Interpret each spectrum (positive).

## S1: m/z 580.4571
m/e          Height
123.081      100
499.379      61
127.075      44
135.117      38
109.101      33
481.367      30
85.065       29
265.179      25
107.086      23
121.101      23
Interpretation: Level 4: C34H58O6 | [M+NH4]+. Observed at 713 s.
Peaks: 85.065 = C5H9O+; 107.086 = C8H11+; 109.101 = C8H13+; 127.075 = C7H11O2+; 135.117 = C10H15+; 481.367 = C32H49O3+ loss of C2H13NO3; 499.379 = C32H51O4+ loss of C2H11NO2

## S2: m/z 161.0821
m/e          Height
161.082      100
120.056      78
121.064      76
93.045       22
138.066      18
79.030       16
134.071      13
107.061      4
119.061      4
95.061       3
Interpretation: The ion is C8H9N4+. Confidence 1.00. Observed at 714 s.
Peaks: 79.030 = C4H3N2+ loss of C4H6N2; 93.045 = C5H5N2+ loss of C3H4N2; 107.061 = C6H7N2+ loss of C2H2N2; 119.061 = C7H7N2+ loss of CH2N2; 120.056 = C6H6N3+ loss of C2H3N; 121.064 = C6H7N3+•; 134.071 = C7H8N3+ loss of HCN; 161.082 = C8H9N4+ precursor

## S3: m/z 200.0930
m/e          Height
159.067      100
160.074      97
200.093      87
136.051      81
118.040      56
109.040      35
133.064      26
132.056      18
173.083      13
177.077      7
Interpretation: The ion is C10H10N5+. Confidence 0.93. Observed at 715 s.
Peaks: 118.040 = C6H4N3+ loss of C4H6N2; 132.056 = C7H6N3+ loss of C3H4N2; 133.064 = C7H7N3+•; 159.067 = C8H7N4+ loss of C2H3N; 160.074 = C8H8N4+•; 173.083 = C9H9N4+ loss of HCN; 200.093 = C10H10N5+ precursor

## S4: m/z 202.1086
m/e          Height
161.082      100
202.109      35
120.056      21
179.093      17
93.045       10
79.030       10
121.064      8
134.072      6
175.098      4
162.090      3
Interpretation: The ion is C10H12N5+. Confidence 0.99. Observed at 716 s.
Peaks: 79.030 = C4H3N2+ loss of C6H9N3; 93.045 = C5H5N2+ loss of C5H7N3; 120.056 = C6H6N3+ loss of C4H6N2; 134.072 = C7H8N3+ loss of C3H4N2; 161.082 = C8H9N4+ loss of C2H3N; 202.109 = C10H12N5+ precursor

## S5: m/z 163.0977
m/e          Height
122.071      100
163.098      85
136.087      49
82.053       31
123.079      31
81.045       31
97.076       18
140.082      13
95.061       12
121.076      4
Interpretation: The ion is C8H11N4+. Confidence 1.00. Observed at 718 s.
Peaks: 81.045 = C4H5N2+ loss of C4H6N2; 95.061 = C5H7N2+ loss of C3H4N2; 97.076 = C5H9N2+ loss of C3H2N2; 121.076 = C7H9N2+ loss of CH2N2; 122.071 = C6H8N3+ loss of C2H3N; 136.087 = C7H10N3+ loss of HCN; 163.098 = C8H11N4+ precursor

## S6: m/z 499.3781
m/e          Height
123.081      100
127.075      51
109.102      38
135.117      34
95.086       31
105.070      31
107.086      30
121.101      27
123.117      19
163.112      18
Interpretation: The ion is C32H51O4+. Confidence 1.00. Observed at 718 s.
Peaks: 95.086 = C7H11+; 105.070 = C8H9+; 107.086 = C8H11+; 109.102 = C8H13+; 123.117 = C9H15+; 127.075 = C7H11O2+; 135.117 = C10H15+; 163.112 = C11H15O+

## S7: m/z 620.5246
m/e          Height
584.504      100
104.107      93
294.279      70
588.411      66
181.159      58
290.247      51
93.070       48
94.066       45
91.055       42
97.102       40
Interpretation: The ion is C38H70NO5+. Confidence 0.98. Observed at 718 s.
Peaks: 91.055 = C7H7+; 93.070 = C7H9+; 94.066 = C6H8N+; 97.102 = C7H13+; 104.107 = C5H14NO+; 181.159 = C12H21O+; 290.247 = C19H32NO+; 294.279 = C19H36NO+; 584.504 = C38H66NO3+ loss of 2 H2O

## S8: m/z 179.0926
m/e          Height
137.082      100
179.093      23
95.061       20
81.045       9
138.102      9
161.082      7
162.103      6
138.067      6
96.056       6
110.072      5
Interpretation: The ion is C8H11N4O+. Confidence 0.96. Observed at 719 s.
Peaks: 81.045 = C4H5N2+ loss of C4H6N2O; 95.061 = C5H7N2+ loss of C3H4N2O; 96.056 = C4H6N3+ loss of C4H5NO; 110.072 = C5H8N3+ loss of C3H3NO; 137.082 = C6H9N4+ loss of C2H2O; 138.067 = C6H8N3O+ loss of C2H3N; 161.082 = C8H9N4+ loss of H2O; 179.093 = C8H11N4O+ precursor

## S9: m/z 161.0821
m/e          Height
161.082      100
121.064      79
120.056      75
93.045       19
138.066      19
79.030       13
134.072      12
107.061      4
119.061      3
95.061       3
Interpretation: The ion is C8H9N4+. Confidence 1.00. Observed at 720 s.
Peaks: 79.030 = C4H3N2+ loss of C4H6N2; 93.045 = C5H5N2+ loss of C3H4N2; 107.061 = C6H7N2+ loss of C2H2N2; 119.061 = C7H7N2+ loss of CH2N2; 120.056 = C6H6N3+ loss of C2H3N; 121.064 = C6H7N3+•; 134.072 = C7H8N3+ loss of HCN; 161.082 = C8H9N4+ precursor

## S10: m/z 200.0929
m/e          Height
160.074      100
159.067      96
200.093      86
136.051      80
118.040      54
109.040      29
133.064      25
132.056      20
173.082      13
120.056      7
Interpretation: The ion is C10H10N5+. Confidence 0.93. Observed at 721 s.
Peaks: 118.040 = C6H4N3+ loss of C4H6N2; 120.056 = C6H6N3+ loss of C4H4N2; 132.056 = C7H6N3+ loss of C3H4N2; 133.064 = C7H7N3+•; 159.067 = C8H7N4+ loss of C2H3N; 160.074 = C8H8N4+•; 173.082 = C9H9N4+ loss of HCN; 200.093 = C10H10N5+ precursor

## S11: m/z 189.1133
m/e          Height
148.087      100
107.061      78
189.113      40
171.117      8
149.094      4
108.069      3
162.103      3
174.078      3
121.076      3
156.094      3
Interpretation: The ion is C10H13N4+. Confidence 0.99. Observed at 722 s.
Peaks: 107.061 = C6H7N2+ loss of C4H6N2; 148.087 = C8H10N3+ loss of C2H3N; 189.113 = C10H13N4+ precursor

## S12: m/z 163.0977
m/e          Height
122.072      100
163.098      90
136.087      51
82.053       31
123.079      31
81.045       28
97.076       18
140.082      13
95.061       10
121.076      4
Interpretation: The ion is C8H11N4+. Confidence 1.00. Observed at 723 s.
Peaks: 81.045 = C4H5N2+ loss of C4H6N2; 95.061 = C5H7N2+ loss of C3H4N2; 97.076 = C5H9N2+ loss of C3H2N2; 122.072 = C6H8N3+ loss of C2H3N; 136.087 = C7H10N3+ loss of HCN; 163.098 = C8H11N4+ precursor

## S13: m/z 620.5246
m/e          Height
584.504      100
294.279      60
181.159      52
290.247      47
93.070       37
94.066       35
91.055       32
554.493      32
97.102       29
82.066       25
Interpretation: The ion is C38H70NO5+. Confidence 0.98. Observed at 724 s.
Peaks: 82.066 = C5H8N+; 91.055 = C7H7+; 93.070 = C7H9+; 94.066 = C6H8N+; 97.102 = C7H13+; 181.159 = C12H21O+; 290.247 = C19H32NO+; 294.279 = C19H36NO+; 554.493 = C37H64NO2+ loss of CH6O3; 584.504 = C38H66NO3+ loss of 2 H2O

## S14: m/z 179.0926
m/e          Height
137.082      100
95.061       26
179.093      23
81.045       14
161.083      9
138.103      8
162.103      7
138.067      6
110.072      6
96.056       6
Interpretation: The ion is C8H11N4O+. Confidence 0.99. Observed at 725 s.
Peaks: 81.045 = C4H5N2+ loss of C4H6N2O; 95.061 = C5H7N2+ loss of C3H4N2O; 96.056 = C4H6N3+ loss of C4H5NO; 110.072 = C5H8N3+ loss of C3H3NO; 137.082 = C6H9N4+ loss of C2H2O; 138.067 = C6H8N3O+ loss of C2H3N; 161.083 = C8H9N4+ loss of H2O; 179.093 = C8H11N4O+ precursor

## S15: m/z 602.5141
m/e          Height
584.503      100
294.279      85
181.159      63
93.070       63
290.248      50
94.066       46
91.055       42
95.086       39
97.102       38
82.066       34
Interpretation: Ion formula probably C38H68NO4+. Confidence 0.81. Observed at 725 s.
Peaks: 82.066 = C5H8N+; 91.055 = C7H7+; 93.070 = C7H9+; 94.066 = C6H8N+; 95.086 = C7H11+; 97.102 = C7H13+; 181.159 = C12H21O+; 290.248 = C19H32NO+; 294.279 = C19H36NO+; 584.503 = C38H66NO3+ loss of H2O

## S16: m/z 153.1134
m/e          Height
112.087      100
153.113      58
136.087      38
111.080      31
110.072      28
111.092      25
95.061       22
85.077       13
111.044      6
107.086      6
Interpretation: The ion is C7H13N4+. Confidence 1.00. Observed at 726 s.
Peaks: 85.077 = C4H9N2+ loss of C3H4N2; 95.061 = C5H7N2+ loss of C2H6N2; 110.072 = C5H8N3+ loss of C2H5N; 111.092 = C6H11N2+ loss of CH2N2; 112.087 = C5H10N3+ loss of C2H3N; 136.087 = C7H10N3+ loss of NH3; 153.113 = C7H13N4+ precursor

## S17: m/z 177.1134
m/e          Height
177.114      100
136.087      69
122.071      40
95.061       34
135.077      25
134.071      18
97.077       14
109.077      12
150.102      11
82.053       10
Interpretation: The ion is C9H13N4+. Confidence 1.00. Observed at 726 s.
Peaks: 95.061 = C5H7N2+ loss of C4H6N2; 97.077 = C5H9N2+ loss of C4H4N2; 109.077 = C6H9N2+ loss of C3H4N2; 122.071 = C6H8N3+ loss of C3H5N; 134.071 = C7H8N3+ loss of C2H5N; 136.087 = C7H10N3+ loss of C2H3N; 150.102 = C8H12N3+ loss of HCN; 177.114 = C9H13N4+ precursor

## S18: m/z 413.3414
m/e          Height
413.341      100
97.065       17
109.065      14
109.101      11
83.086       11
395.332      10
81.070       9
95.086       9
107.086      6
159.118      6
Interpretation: The ion is C28H45O2+. Likely class: Steroids and steroid derivatives. Confidence 1.00. Observed at 727 s.
Peaks: 81.070 = C6H9+; 83.086 = C6H11+; 95.086 = C7H11+; 97.065 = C6H9O+; 107.086 = C8H11+; 109.065 = C7H9O+; 109.101 = C8H13+; 159.118 = C12H15+; 395.332 = C28H43O+ loss of H2O; 413.341 = C28H45O2+ precursor

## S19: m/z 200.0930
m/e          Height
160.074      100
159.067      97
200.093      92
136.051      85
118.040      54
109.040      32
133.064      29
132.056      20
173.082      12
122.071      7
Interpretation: The ion is C10H10N5+. Confidence 0.93. Observed at 728 s.
Peaks: 118.040 = C6H4N3+ loss of C4H6N2; 122.071 = C6H8N3+ loss of C4H2N2; 132.056 = C7H6N3+ loss of C3H4N2; 133.064 = C7H7N3+•; 159.067 = C8H7N4+ loss of C2H3N; 160.074 = C8H8N4+•; 173.082 = C9H9N4+ loss of HCN; 200.093 = C10H10N5+ precursor

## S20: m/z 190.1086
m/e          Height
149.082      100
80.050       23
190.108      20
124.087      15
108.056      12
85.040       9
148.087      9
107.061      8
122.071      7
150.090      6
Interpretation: The ion is C9H12N5+. Confidence 0.99. Observed at 728 s.
Peaks: 80.050 = C5H6N+ loss of C4H6N4; 107.061 = C6H7N2+ loss of C3H5N3; 108.056 = C5H6N3+ loss of C4H6N2; 122.071 = C6H8N3+ loss of C3H4N2; 124.087 = C6H10N3+ loss of C3H2N2; 148.087 = C8H10N3+ loss of CH2N2; 149.082 = C7H9N4+ loss of C2H3N; 190.108 = C9H12N5+ precursor

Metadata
Source given for the study: environmental samples
MS platform: Q Exactive
Extract: PPL solid-phase extraction
Material: seawater dissolved organic matter
Setting: sea foam
Data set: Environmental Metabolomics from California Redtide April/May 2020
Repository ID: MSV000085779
